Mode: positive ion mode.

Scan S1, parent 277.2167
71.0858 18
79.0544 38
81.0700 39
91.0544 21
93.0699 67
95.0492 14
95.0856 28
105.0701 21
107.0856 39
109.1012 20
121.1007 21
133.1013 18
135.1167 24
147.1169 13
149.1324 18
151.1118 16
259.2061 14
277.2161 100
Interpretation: Composition C18H29O2+; not identified further. RT = 3.9 min.
Peaks: m/z 71.0858 C5H11+ | m/z 79.0544 C6H7+ | m/z 81.0700 C6H9+ | m/z 91.0544 C7H7+ | m/z 93.0699 C7H9+ | m/z 95.0492 C6H7O+ | m/z 95.0856 C7H11+ | m/z 105.0701 C8H9+ | m/z 107.0856 C8H11+ | m/z 109.1012 C8H13+ | m/z 133.1013 C10H13+ | m/z 135.1167 C10H15+ | m/z 147.1169 C11H15+ | m/z 149.1324 C11H17+ | m/z 151.1118 C10H15O+ | m/z 259.2061 C18H27O+ loss of H2O | m/z 277.2161 precursor

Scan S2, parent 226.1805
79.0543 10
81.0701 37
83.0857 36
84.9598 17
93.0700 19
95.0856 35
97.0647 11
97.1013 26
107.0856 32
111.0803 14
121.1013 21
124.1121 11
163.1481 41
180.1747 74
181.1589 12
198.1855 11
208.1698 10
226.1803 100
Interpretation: Level 3: related to the [M+H-H2O]+ ion of Brassylic acid, O=C(O)CCCCCCCCCCCC(=O)O, with +HN -O (-0.9840 Da). (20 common, 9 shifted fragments) That gives C13H24NO2+. Probably O replaced by NH (such as acid to amide); the site is not known. The scaffold is a hypothesis. RT = 3.9 min.
Peaks: m/z 79.0543 C6H7+ | m/z 81.0701 C6H9+ | m/z 83.0857 C6H11+ | m/z 93.0700 C7H9+ | m/z 95.0856 C7H11+ | m/z 97.0647 C6H9O+ | m/z 97.1013 C7H13+ | m/z 107.0856 C8H11+ | m/z 111.0803 C7H11O+ | m/z 124.1121 C8H14N+ | m/z 163.1481 C12H19+ loss of CH5NO2 | m/z 180.1747 C12H22N+ loss of CH2O2 | m/z 181.1589 C12H21O+ loss of CH3NO | m/z 208.1698 C13H22NO+ loss of H2O | m/z 226.1803 precursor

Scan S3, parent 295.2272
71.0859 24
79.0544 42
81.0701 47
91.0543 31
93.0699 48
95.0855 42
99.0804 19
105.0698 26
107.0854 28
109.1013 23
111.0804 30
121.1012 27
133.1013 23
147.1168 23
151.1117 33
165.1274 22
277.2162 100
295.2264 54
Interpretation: Composition C18H31O3+; not identified further. RT = 4.0 min.
Peaks: m/z 71.0859 C5H11+ | m/z 79.0544 C6H7+ | m/z 81.0701 C6H9+ | m/z 91.0543 C7H7+ | m/z 93.0699 C7H9+ | m/z 95.0855 C7H11+ | m/z 99.0804 C6H11O+ | m/z 105.0698 C8H9+ | m/z 107.0854 C8H11+ | m/z 109.1013 C8H13+ | m/z 111.0804 C7H11O+ | m/z 133.1013 C10H13+ | m/z 147.1168 C11H15+ | m/z 151.1117 C10H15O+ | m/z 165.1274 C11H17O+ | m/z 277.2162 C18H29O2+ loss of H2O | m/z 295.2264 precursor

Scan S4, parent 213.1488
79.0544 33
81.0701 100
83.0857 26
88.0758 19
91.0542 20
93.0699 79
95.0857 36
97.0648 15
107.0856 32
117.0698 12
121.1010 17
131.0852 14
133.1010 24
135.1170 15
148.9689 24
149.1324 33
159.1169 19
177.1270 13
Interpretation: Composition C12H21O3+; not identified further. RT = 4.0 min.
Peaks: m/z 79.0544 C6H7+ | m/z 81.0701 C6H9+ | m/z 83.0857 C6H11+ | m/z 91.0542 C7H7+ | m/z 93.0699 C7H9+ | m/z 95.0857 C7H11+ | m/z 97.0648 C6H9O+ | m/z 107.0856 C8H11+ | m/z 117.0698 C9H9+ loss of C3H12O3 | m/z 131.0852 C10H11+ loss of C2H10O3 | m/z 133.1010 C10H13+ loss of C2H8O3 | m/z 135.1170 C10H15+ loss of C2H6O3 | m/z 149.1324 C11H17+ loss of CH2O2 + H2O | m/z 159.1169 C12H15+ loss of 3 H2O | m/z 177.1270 C12H17O+ loss of 2 H2O

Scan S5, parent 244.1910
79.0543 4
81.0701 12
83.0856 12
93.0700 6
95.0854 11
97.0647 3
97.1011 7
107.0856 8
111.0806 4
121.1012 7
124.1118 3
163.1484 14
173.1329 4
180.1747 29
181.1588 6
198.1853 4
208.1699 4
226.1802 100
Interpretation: C13H26NO3+; most likely C13H25NO3 as [M+H]+. No structure assigned. RT = 4.0 min.
Candidates for C13H25NO3 [M+H]+, with the chance of each: 13-amino-13-oxotridecanoic acid, NC(=O)CCCCCCCCCCCC(=O)O (in silico) (0.21) | not listed (0.79)
Peaks: m/z 81.0701 C6H9+ | m/z 83.0856 C6H11+ | m/z 93.0700 C7H9+ | m/z 95.0854 C7H11+ | m/z 97.1011 C7H13+ | m/z 107.0856 C8H11+ | m/z 163.1484 C12H19+ loss of CH7NO3 | m/z 173.1329 C13H17+ loss of H9NO3 | m/z 180.1747 C12H22N+ loss of CH2O2 + H2O | m/z 181.1588 C12H21O+ loss of CH5NO2 | m/z 198.1853 C12H24NO+ loss of CH2O2 | m/z 208.1699 C13H22NO+ loss of 2 H2O | m/z 226.1802 C13H24NO2+ loss of H2O

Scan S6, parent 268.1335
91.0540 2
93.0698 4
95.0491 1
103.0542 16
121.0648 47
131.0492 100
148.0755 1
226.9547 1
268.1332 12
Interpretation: Composition C17H18NO2+; not identified further. Class: Cinnamic acids and derivatives. RT = 4.1 min.
Peaks: m/z 103.0542 C8H7+ | m/z 121.0648 C8H9O+ | m/z 131.0492 C9H7O+ | m/z 268.1332 precursor

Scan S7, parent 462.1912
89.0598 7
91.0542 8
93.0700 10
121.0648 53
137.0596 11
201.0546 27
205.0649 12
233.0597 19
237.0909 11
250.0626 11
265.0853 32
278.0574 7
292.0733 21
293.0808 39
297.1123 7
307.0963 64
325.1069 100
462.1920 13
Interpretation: Composition C27H28NO6+; not identified further. RT = 4.1 min.
Peaks: m/z 91.0542 C7H7+ | m/z 93.0700 C7H9+ | m/z 121.0648 C8H9O+ | m/z 137.0596 C8H9O2+ | m/z 201.0546 C12H9O3+ | m/z 205.0649 C15H9O+ | m/z 233.0597 C16H9O2+ | m/z 237.0909 C16H13O2+ | m/z 250.0626 C16H10O3+• | m/z 265.0853 C17H13O3+ | m/z 292.0733 C18H12O4+• | m/z 293.0808 C18H13O4+ | m/z 297.1123 C18H17O4+ | m/z 307.0963 C19H15O4+ | m/z 325.1069 C19H17O5+ | m/z 462.1920 precursor

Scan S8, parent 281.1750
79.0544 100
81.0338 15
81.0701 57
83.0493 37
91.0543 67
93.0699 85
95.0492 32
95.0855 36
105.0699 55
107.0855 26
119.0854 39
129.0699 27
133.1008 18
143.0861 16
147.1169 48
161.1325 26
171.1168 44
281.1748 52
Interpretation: Composition C16H25O4+; not identified further. RT = 4.2 min.
Peaks: m/z 79.0544 C6H7+ | m/z 81.0338 C5H5O+ | m/z 81.0701 C6H9+ | m/z 83.0493 C5H7O+ | m/z 91.0543 C7H7+ | m/z 93.0699 C7H9+ | m/z 95.0492 C6H7O+ | m/z 95.0855 C7H11+ | m/z 105.0699 C8H9+ | m/z 107.0855 C8H11+ | m/z 119.0854 C9H11+ | m/z 129.0699 C10H9+ | m/z 133.1008 C10H13+ | m/z 143.0861 C11H11+ | m/z 147.1169 C11H15+ | m/z 161.1325 C12H17+ | m/z 171.1168 C13H15+ | m/z 281.1748 precursor

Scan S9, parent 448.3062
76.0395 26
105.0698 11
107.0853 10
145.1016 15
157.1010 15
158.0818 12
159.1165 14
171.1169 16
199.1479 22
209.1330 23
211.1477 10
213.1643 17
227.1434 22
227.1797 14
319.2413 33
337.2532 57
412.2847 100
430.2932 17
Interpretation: Putatively glycocholic acid (C26H43NO6, [M+H-H2O]+): OC1CCC2(C)C(C1)CC(O)C1C2CC(O)C2(C)C(C(C)CCC(=O)NCC(=O)O)CCC12 Regioisomers cannot be ruled out by MS2. RT = 4.2 min.
Peaks: m/z 76.0395 C2H6NO2+ | m/z 105.0698 C8H9+ | m/z 107.0853 C8H11+ | m/z 145.1016 C11H13+ | m/z 157.1010 C12H13+ | m/z 158.0818 C7H12NO3+ (*C(C)CCC(=O)NCC(=O)O) | m/z 159.1165 C12H15+ | m/z 171.1169 C13H15+ | m/z 199.1479 C15H19+ | m/z 209.1330 C16H17+ | m/z 211.1477 C16H19+ | m/z 213.1643 C16H21+ | m/z 227.1434 C16H19O+ | m/z 227.1797 C17H23+ | m/z 319.2413 C24H31+ | m/z 337.2532 C24H33O+ | m/z 412.2847 C26H38NO3+ loss of 2 H2O

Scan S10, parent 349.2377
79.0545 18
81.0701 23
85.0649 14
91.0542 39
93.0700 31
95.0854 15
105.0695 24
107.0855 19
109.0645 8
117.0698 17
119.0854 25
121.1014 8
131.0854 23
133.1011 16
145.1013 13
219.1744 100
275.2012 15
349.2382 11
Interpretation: Composition C21H33O4+; not identified further. RT = 4.2 min.
Peaks: m/z 79.0545 C6H7+ | m/z 81.0701 C6H9+ | m/z 85.0649 C5H9O+ | m/z 91.0542 C7H7+ | m/z 93.0700 C7H9+ | m/z 95.0854 C7H11+ | m/z 105.0695 C8H9+ | m/z 107.0855 C8H11+ | m/z 109.0645 C7H9O+ | m/z 117.0698 C9H9+ | m/z 119.0854 C9H11+ | m/z 131.0854 C10H11+ | m/z 133.1011 C10H13+ | m/z 145.1013 C11H13+ | m/z 219.1744 C15H23O+ | m/z 275.2012 C18H27O2+ loss of C3H6O2 | m/z 349.2382 precursor

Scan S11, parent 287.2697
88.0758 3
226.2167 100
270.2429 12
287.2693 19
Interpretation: C16H35N2O2+; most likely C16H34N2O2 as [M+H]+. No structure assigned. RT = 4.3 min.
Candidates for C16H34N2O2 [M+H]+, with the chance of each: N-[2-(2-hydroxyethylamino)ethyl]dodecanamide, CCCCCCCCCCCC(=O)NCCNCCO (0.23) | not listed (0.77)
Peaks: m/z 226.2167 C14H28NO+ loss of C2H7NO | m/z 270.2429 C16H32NO2+ loss of NH3 | m/z 287.2693 precursor

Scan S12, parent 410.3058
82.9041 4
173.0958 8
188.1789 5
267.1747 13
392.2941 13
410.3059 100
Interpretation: Composition C27H40NO2+; not identified further. RT = 4.3 min.
Candidates for C27H39NO2 [M+H]+, with the chance of each: CC1CCC2(NC1)OC1CC3C4CCC5=CC(=O)C=CC5(C)C4CCC3(C)C1C2C (0.12) | not listed (0.88)
Peaks: m/z 173.0958 C12H13O+ | m/z 267.1747 C19H23O+ | m/z 392.2941 C27H38NO+ loss of H2O | m/z 410.3059 precursor

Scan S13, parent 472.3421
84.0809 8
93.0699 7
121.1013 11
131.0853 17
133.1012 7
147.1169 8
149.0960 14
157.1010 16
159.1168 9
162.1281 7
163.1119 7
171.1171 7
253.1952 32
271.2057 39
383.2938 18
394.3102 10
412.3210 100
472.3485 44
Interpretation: Composition C29H46NO4+; not identified further. Class: Steroids and steroid derivatives. RT = 4.3 min.
Peaks: m/z 84.0809 C5H10N+ | m/z 93.0699 C7H9+ | m/z 131.0853 C10H11+ | m/z 133.1012 C10H13+ | m/z 147.1169 C11H15+ | m/z 149.0960 C10H13O+ | m/z 157.1010 C12H13+ | m/z 159.1168 C12H15+ | m/z 162.1281 C11H16N+ | m/z 163.1119 C11H15O+ | m/z 171.1171 C13H15+ | m/z 253.1952 C19H25+ | m/z 271.2057 C19H27O+ | m/z 383.2938 C26H39O2+ loss of C3H7NO2 | m/z 394.3102 C27H40NO+ loss of C2H6O3 | m/z 412.3210 C27H42NO2+ loss of C2H4O2

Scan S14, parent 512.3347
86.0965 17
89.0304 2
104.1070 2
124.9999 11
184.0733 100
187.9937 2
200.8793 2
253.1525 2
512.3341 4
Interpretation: Composition C24H51NO8P+; not identified further. RT = 4.3 min.
Peaks: m/z 86.0965 C5H12N+ | m/z 124.9999 C2H6O4P+ | m/z 184.0733 C5H15NO4P+ | m/z 512.3341 precursor

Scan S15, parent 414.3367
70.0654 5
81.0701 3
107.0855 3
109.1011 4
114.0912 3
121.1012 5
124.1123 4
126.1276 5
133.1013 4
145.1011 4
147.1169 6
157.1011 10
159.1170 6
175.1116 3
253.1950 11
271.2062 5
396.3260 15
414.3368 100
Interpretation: C27H43NO2, seen as [M+H]+. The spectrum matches Solasodine, CC1CCC2(NC1)OC1CC3C4CC=C5CC(O)CCC5(C)C4CCC3(C)C1C2C (MSI level 2). Class: Steroids and steroid derivatives. RT = 4.3 min.
Peaks: m/z 70.0654 C4H8N+ | m/z 81.0701 C6H9+ | m/z 107.0855 C8H11+ | m/z 109.1011 C8H13+ | m/z 114.0912 C6H12NO+ | m/z 124.1123 C8H14N+ | m/z 126.1276 C8H16N+ | m/z 133.1013 C10H13+ | m/z 145.1011 C11H13+ | m/z 147.1169 C11H15+ | m/z 157.1011 C12H13+ | m/z 159.1170 C12H15+ | m/z 175.1116 C12H15O+ | m/z 253.1950 C19H25+ | m/z 271.2062 C19H27O+ | m/z 396.3260 C27H42NO+ loss of H2O | m/z 414.3368 precursor

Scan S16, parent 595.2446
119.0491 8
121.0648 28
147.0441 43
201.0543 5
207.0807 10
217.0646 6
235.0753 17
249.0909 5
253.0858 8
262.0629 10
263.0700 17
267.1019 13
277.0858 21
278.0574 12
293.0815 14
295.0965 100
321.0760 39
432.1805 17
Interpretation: C35H35N2O7+; most likely C35H34N2O7 as [M+H]+. No structure assigned. Class: 2-arylbenzofuran flavonoids. RT = 4.3 min.
Candidates for C35H34N2O7 [M+H]+, with the chance of each: COc1cc(C2Oc3ccc(C=CC(=O)NCCc4ccc(O)cc4)cc3C2C(=O)NCCc2ccc(O)cc2)ccc1O (0.30) | not listed (0.70)
Peaks: m/z 119.0491 C8H7O+ | m/z 121.0648 C8H9O+ | m/z 147.0441 C9H7O2+ | m/z 201.0543 C12H9O3+ | m/z 207.0807 C15H11O+ | m/z 217.0646 C16H9O+ | m/z 235.0753 C16H11O2+ | m/z 249.0909 C17H13O2+ | m/z 253.0858 C16H13O3+ | m/z 262.0629 C17H10O3+• | m/z 263.0700 C17H11O3+ | m/z 267.1019 C17H15O3+ | m/z 277.0858 C18H13O3+ | m/z 278.0574 C17H10O4+• | m/z 293.0815 C18H13O4+ | m/z 295.0965 C18H15O4+ | m/z 321.0760 C19H13O5+ | m/z 432.1805 C26H26NO5+

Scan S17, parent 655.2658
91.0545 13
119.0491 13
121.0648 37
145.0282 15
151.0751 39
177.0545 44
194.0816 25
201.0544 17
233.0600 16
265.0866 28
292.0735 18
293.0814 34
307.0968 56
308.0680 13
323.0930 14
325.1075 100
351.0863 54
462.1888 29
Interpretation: C37H39N2O9+; most likely C37H38N2O9 as [M+H]+. No structure assigned. RT = 4.4 min.
Candidates for C37H38N2O9 [M+H]+, with the chance of each: COc1cc(CCNC(=O)C=Cc2cc(OC)c3c(c2)C(C(=O)NCCc2ccc(O)cc2)C(c2ccc(O)c(OC)c2)O3)ccc1O (in silico) (0.06) | COc1cc(CCNC(=O)C2c3cc(C=CC(=O)NCCc4ccc(O)cc4)cc(OC)c3OC2c2ccc(O)c(OC)c2)ccc1O (in silico) (0.04) | not listed (0.90)
Peaks: m/z 91.0545 C7H7+ | m/z 119.0491 C8H7O+ | m/z 121.0648 C8H9O+ | m/z 145.0282 C9H5O2+ | m/z 151.0751 C9H11O2+ | m/z 177.0545 C10H9O3+ | m/z 194.0816 C10H12NO3+ | m/z 201.0544 C12H9O3+ | m/z 233.0600 C16H9O2+ | m/z 265.0866 C17H13O3+ | m/z 292.0735 C18H12O4+• | m/z 293.0814 C18H13O4+ | m/z 307.0968 C19H15O4+ | m/z 308.0680 C18H12O5+• | m/z 325.1075 C19H17O5+ | m/z 351.0863 C20H15O6+ | m/z 462.1888 C24H30O9+•

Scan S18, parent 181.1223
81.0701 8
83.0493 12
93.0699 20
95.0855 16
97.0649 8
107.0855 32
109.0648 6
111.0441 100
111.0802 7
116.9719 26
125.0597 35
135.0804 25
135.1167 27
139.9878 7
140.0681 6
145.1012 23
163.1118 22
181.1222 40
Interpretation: Composition C11H17O2+; not identified further. RT = 4.4 min.
Peaks: m/z 81.0701 C6H9+ | m/z 83.0493 C5H7O+ loss of C6H10O | m/z 93.0699 C7H9+ loss of C4H8O2 | m/z 95.0855 C7H11+ loss of C4H6O2 | m/z 97.0649 C6H9O+ loss of C5H8O | m/z 107.0855 C8H11+ loss of C3H6O2 | m/z 109.0648 C7H9O+ loss of C4H8O | m/z 111.0441 C6H7O2+ loss of C5H10 | m/z 111.0802 C7H11O+ loss of C4H6O | m/z 125.0597 C7H9O2+ loss of C4H8 | m/z 135.0804 C9H11O+ loss of C2H6O | m/z 135.1167 C10H15+ loss of CH2O2 | m/z 145.1012 C11H13+ loss of 2 H2O | m/z 163.1118 C11H15O+ loss of H2O | m/z 181.1222 precursor

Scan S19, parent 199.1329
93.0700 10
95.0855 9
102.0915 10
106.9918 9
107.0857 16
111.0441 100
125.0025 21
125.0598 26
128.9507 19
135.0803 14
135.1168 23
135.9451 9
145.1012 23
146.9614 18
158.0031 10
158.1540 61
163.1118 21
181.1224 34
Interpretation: C11H19O3+; most likely C11H18O3 as [M+H]+. No structure assigned. RT = 4.4 min.
Peaks: m/z 93.0700 C7H9+ | m/z 95.0855 C7H11+ | m/z 107.0857 C8H11+ loss of C3H8O3 | m/z 111.0441 C6H7O2+ loss of C5H12O | m/z 125.0598 C7H9O2+ loss of C4H10O | m/z 135.0803 C9H11O+ loss of C2H8O2 | m/z 135.1168 C10H15+ loss of CH2O2 + H2O | m/z 145.1012 C11H13+ loss of 3 H2O | m/z 163.1118 C11H15O+ loss of 2 H2O | m/z 181.1224 C11H17O2+ loss of H2O

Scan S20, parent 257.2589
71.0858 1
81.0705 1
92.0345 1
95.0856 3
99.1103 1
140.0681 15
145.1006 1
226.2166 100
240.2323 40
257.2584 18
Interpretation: C15H33N2O+; most likely C15H32N2O as [M+H]+. No structure assigned. Class: Fatty Acyls. RT = 4.4 min.
Candidates for C15H32N2O [M+H]+, with the chance of each: N-(2-aminoethyl)-N-methyldodecanamide, CCCCCCCCCCCC(=O)N(C)CCN (0.21) | N-[2-(methylamino)ethyl]dodecanamide, CCCCCCCCCCCC(=O)NCCNC (0.13) | not listed (0.66)
Peaks: m/z 226.2166 C14H28NO+ loss of CH5N | m/z 240.2323 C15H30NO+ loss of NH3 | m/z 257.2584 precursor

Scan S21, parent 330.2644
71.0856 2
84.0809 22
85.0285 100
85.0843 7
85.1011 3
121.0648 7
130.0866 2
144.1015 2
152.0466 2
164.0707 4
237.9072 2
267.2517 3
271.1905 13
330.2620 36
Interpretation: Level 3: CAR 11:0 | C18H35NO4 | [M+H]+. RT = 4.4 min.
Peaks: m/z 84.0809 C5H10N+ | m/z 85.0285 C4H5O2+ | m/z 121.0648 C8H9O+ | m/z 271.1905 C15H27O4+ loss of C3H9N | m/z 330.2620 precursor

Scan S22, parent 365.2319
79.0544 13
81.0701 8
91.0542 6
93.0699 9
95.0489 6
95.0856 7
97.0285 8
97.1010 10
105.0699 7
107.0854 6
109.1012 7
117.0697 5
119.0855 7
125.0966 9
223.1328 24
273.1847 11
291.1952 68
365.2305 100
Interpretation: Composition C21H33O5+; not identified further. RT = 4.5 min.
Peaks: m/z 79.0544 C6H7+ | m/z 81.0701 C6H9+ | m/z 91.0542 C7H7+ | m/z 93.0699 C7H9+ | m/z 95.0489 C6H7O+ | m/z 95.0856 C7H11+ | m/z 97.0285 C5H5O2+ | m/z 97.1010 C7H13+ | m/z 105.0699 C8H9+ | m/z 107.0854 C8H11+ | m/z 109.1012 C8H13+ | m/z 117.0697 C9H9+ | m/z 119.0855 C9H11+ | m/z 125.0966 C8H13O+ | m/z 223.1328 C13H19O3+ | m/z 273.1847 C18H25O2+ loss of C3H8O3 | m/z 291.1952 C18H27O3+ loss of C3H6O2 | m/z 365.2305 precursor

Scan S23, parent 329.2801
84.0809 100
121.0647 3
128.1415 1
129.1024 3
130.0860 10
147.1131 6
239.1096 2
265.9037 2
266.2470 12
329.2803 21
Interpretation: Neutral formula C18H36N2O3 ([M+H]+); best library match Lauroyl Lysine, SMILES C(N)(CCCCNC(=O)CCCCCCCCCCC)C(=O)O. Branching and double-bond position are not determined by this spectrum. Class: Carboxylic acids and derivatives. RT = 4.5 min.
Peaks: m/z 84.0809 C5H10N+ | m/z 129.1024 C6H13N2O+ | m/z 130.0860 C6H12NO2+ | m/z 147.1131 C6H15N2O2+ | m/z 266.2470 C17H32NO+ loss of CH5NO2 | m/z 329.2803 precursor

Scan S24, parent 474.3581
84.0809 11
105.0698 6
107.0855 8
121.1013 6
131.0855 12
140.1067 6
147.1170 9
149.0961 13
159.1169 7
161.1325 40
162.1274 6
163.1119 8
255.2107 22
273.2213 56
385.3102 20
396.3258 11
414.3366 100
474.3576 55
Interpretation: Composition C29H48NO4+; not identified further. Class: Steroids and steroid derivatives. RT = 4.5 min.
Peaks: m/z 84.0809 C5H10N+ | m/z 105.0698 C8H9+ | m/z 107.0855 C8H11+ | m/z 131.0855 C10H11+ | m/z 140.1067 C8H14NO+ | m/z 147.1170 C11H15+ | m/z 149.0961 C10H13O+ | m/z 159.1169 C12H15+ | m/z 161.1325 C12H17+ | m/z 162.1274 C11H16N+ | m/z 163.1119 C11H15O+ | m/z 255.2107 C19H27+ | m/z 273.2213 C19H29O+ | m/z 385.3102 C26H41O2+ loss of C3H7NO2 | m/z 396.3258 C27H42NO+ loss of C2H6O3 | m/z 414.3366 C27H44NO2+ loss of C2H4O2 | m/z 474.3576 precursor

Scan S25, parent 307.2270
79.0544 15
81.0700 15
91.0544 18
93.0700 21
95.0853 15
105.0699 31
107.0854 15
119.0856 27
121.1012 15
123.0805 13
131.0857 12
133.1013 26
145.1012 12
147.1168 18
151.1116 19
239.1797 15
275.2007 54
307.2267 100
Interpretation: Composition C19H31O3+; not identified further. RT = 4.5 min.
Peaks: m/z 79.0544 C6H7+ | m/z 81.0700 C6H9+ | m/z 91.0544 C7H7+ | m/z 93.0700 C7H9+ | m/z 95.0853 C7H11+ | m/z 105.0699 C8H9+ | m/z 107.0854 C8H11+ | m/z 119.0856 C9H11+ | m/z 123.0805 C8H11O+ | m/z 131.0857 C10H11+ | m/z 133.1013 C10H13+ | m/z 145.1012 C11H13+ | m/z 147.1168 C11H15+ | m/z 151.1116 C10H15O+ | m/z 239.1797 C18H23+ loss of CH8O3 | m/z 275.2007 C18H27O2+ loss of CH4O | m/z 307.2267 precursor

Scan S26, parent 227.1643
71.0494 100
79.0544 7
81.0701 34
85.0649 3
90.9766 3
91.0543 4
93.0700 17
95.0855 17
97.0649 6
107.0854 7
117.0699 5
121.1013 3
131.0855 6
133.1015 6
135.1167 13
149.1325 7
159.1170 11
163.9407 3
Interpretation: Composition C13H23O3+; not identified further. Class: Fatty Acyls. RT = 4.5 min.
Peaks: m/z 71.0494 C4H7O+ | m/z 79.0544 C6H7+ | m/z 81.0701 C6H9+ | m/z 93.0700 C7H9+ | m/z 95.0855 C7H11+ | m/z 97.0649 C6H9O+ | m/z 107.0854 C8H11+ | m/z 117.0699 C9H9+ | m/z 131.0855 C10H11+ loss of C3H12O3 | m/z 133.1015 C10H13+ loss of C3H10O3 | m/z 135.1167 C10H15+ loss of C3H8O3 | m/z 149.1325 C11H17+ loss of C2H6O3 | m/z 159.1170 C12H15+ loss of CH8O3

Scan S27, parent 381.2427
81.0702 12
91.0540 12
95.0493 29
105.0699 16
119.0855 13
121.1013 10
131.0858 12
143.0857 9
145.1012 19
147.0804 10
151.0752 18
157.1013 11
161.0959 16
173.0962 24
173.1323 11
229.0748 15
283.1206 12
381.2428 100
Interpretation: Composition C25H33O3+; not identified further. RT = 4.5 min.
Peaks: m/z 81.0702 C6H9+ | m/z 91.0540 C7H7+ | m/z 95.0493 C6H7O+ | m/z 105.0699 C8H9+ | m/z 119.0855 C9H11+ | m/z 131.0858 C10H11+ | m/z 143.0857 C11H11+ | m/z 145.1012 C11H13+ | m/z 147.0804 C10H11O+ | m/z 151.0752 C9H11O2+ | m/z 157.1013 C12H13+ | m/z 161.0959 C11H13O+ | m/z 173.0962 C12H13O+ | m/z 173.1323 C13H17+ | m/z 381.2428 precursor

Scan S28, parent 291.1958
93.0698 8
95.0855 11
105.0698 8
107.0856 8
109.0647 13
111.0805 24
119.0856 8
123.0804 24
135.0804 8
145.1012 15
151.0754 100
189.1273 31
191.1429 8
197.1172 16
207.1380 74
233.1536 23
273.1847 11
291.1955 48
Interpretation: Composition C18H27O3+; not identified further. RT = 4.6 min.
Peaks: m/z 93.0698 C7H9+ | m/z 95.0855 C7H11+ | m/z 105.0698 C8H9+ | m/z 107.0856 C8H11+ | m/z 109.0647 C7H9O+ | m/z 111.0805 C7H11O+ | m/z 119.0856 C9H11+ | m/z 123.0804 C8H11O+ | m/z 135.0804 C9H11O+ | m/z 145.1012 C11H13+ | m/z 151.0754 C9H11O2+ | m/z 189.1273 C13H17O+ | m/z 191.1429 C13H19O+ | m/z 197.1172 C11H17O3+ loss of C7H10 | m/z 207.1380 C13H19O2+ loss of C5H8O | m/z 233.1536 C15H21O2+ loss of C3H6O | m/z 273.1847 C18H25O2+ loss of H2O | m/z 291.1955 precursor

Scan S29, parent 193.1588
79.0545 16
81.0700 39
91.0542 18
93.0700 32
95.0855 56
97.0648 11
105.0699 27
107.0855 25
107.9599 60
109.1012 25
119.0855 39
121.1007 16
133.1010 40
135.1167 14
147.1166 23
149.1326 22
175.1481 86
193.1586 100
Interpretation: Composition C13H21O+; not identified further. RT = 4.6 min.
Peaks: m/z 79.0545 C6H7+ | m/z 81.0700 C6H9+ | m/z 91.0542 C7H7+ | m/z 93.0700 C7H9+ | m/z 95.0855 C7H11+ loss of C6H10O | m/z 97.0648 C6H9O+ loss of C7H12 | m/z 105.0699 C8H9+ loss of C5H12O | m/z 107.0855 C8H11+ loss of C5H10O | m/z 109.1012 C8H13+ loss of C5H8O | m/z 119.0855 C9H11+ loss of C4H10O | m/z 133.1010 C10H13+ loss of C3H8O | m/z 135.1167 C10H15+ loss of C3H6O | m/z 147.1166 C11H15+ loss of C2H6O | m/z 149.1326 C11H17+ loss of C2H4O | m/z 175.1481 C13H19+ loss of H2O | m/z 193.1586 precursor

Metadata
Listed for the study as a whole: Homo sapiens, Solanum lycopersicum
Instrument: Q Exactive
Preparation in this study: Extraction in 70/30 MeOH/water, Oasis HLB SPE, resuspended with amitriptyline internal standard. UHPLC Kinetex C18 or C18 polar column, water/acetonitrile with formic acid, Q Exactive positive mode, data-dependent MS2.
Material: mixture of extracts
Group: mixture percent fecal 1_fecal 2_tomato_serum: 0_0_75_25
Method: C18-polar chromatography, positive mode, Q Exactive
Extract: 70/30 methanol/water, SPE
Study: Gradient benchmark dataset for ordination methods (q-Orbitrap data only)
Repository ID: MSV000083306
